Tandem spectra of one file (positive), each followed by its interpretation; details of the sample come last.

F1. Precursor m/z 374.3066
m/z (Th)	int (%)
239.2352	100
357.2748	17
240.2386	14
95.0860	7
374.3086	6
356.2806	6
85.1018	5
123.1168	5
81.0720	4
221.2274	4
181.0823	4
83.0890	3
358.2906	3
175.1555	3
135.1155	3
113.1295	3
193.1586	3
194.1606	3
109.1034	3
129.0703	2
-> Not annotated. Retention time: 10.2 min.

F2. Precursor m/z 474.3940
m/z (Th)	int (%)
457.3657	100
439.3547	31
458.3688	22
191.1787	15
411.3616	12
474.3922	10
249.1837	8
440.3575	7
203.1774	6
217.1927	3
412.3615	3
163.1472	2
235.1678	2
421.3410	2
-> The ion is C30H52NO3+. Confidence 1.00. Retention time: 10.3 min.
Peaks: 191.1787 = C14H23+; 203.1774 = C15H23+; 249.1837 = C16H25O2+; 439.3547 = C30H47O2+ (H2O + NH3 lost); 457.3657 = C30H49O3+ (NH3 lost); 474.3922 = C30H52NO3+ precursor

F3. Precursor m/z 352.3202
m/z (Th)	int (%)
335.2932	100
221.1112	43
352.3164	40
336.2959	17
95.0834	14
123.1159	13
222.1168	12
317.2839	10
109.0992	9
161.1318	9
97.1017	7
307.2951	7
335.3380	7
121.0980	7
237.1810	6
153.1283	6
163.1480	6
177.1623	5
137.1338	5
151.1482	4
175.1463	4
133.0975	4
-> The ion is C22H42NO2+. Confidence 1.00. Retention time: 10.3 min.
Peaks: 123.1159 = C9H15+; 163.1480 = C12H19+ (C10H23NO2 lost); 175.1463 = C13H19+ (C9H23NO2 lost); 177.1623 = C13H21+ (C9H21NO2 lost); 335.2932 = C22H39O2+ (NH3 lost); 352.3164 = C22H42NO2+ precursor

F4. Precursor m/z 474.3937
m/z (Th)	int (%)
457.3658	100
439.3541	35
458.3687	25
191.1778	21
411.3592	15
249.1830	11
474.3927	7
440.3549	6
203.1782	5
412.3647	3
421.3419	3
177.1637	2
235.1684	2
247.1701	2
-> The ion is C30H52NO3+. Confidence 1.00. Retention time: 10.3 min.
Peaks: 191.1778 = C14H23+; 203.1782 = C15H23+; 249.1830 = C16H25O2+; 411.3592 = C29H47O+ (CH5NO2 lost); 439.3541 = C30H47O2+ (H2O + NH3 lost); 457.3658 = C30H49O3+ (NH3 lost); 474.3927 = C30H52NO3+ precursor

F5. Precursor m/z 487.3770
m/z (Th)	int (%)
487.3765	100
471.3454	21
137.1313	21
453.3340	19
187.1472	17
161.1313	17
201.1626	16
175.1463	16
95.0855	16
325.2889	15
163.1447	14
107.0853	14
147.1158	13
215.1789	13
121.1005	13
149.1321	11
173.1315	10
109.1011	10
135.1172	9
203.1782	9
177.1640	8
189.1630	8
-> The ion is C31H51O4+. Confidence 1.00. Retention time: 10.4 min.
Peaks: 95.0855 = C7H11+; 107.0853 = C8H11+; 109.1011 = C8H13+; 137.1313 = C10H17+; 147.1158 = C11H15+; 149.1321 = C11H17+; 173.1315 = C13H17+; 175.1463 = C13H19+; 187.1472 = C14H19+; 189.1630 = C14H21+; 201.1626 = C15H21+; 203.1782 = C15H23+; 215.1789 = C16H23+; 453.3340 = C30H45O3+ (CH6O lost); 471.3454 = C30H47O4+ (CH4 lost); 487.3765 = C31H51O4+ precursor

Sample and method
Source: Euphorbia acanthothamnos
Mass spectrometer: maXis
Study design: Pooled ethyl acetate extracts of 43 Euphorbia species from a botanical garden greenhouse were profiled by LC-MS/MS to compare specialized metabolite diversity across species and subgeneric clades. The design is a species survey with one pooled extract per species.
Setting: botanical garden greenhouse
Material: whole plant, pooled specimens
Extract: ethyl acetate then acetonitrile
Method: LC-MS/MS reverse phase C18, ESI positive, qTOF maXis II
Dataset: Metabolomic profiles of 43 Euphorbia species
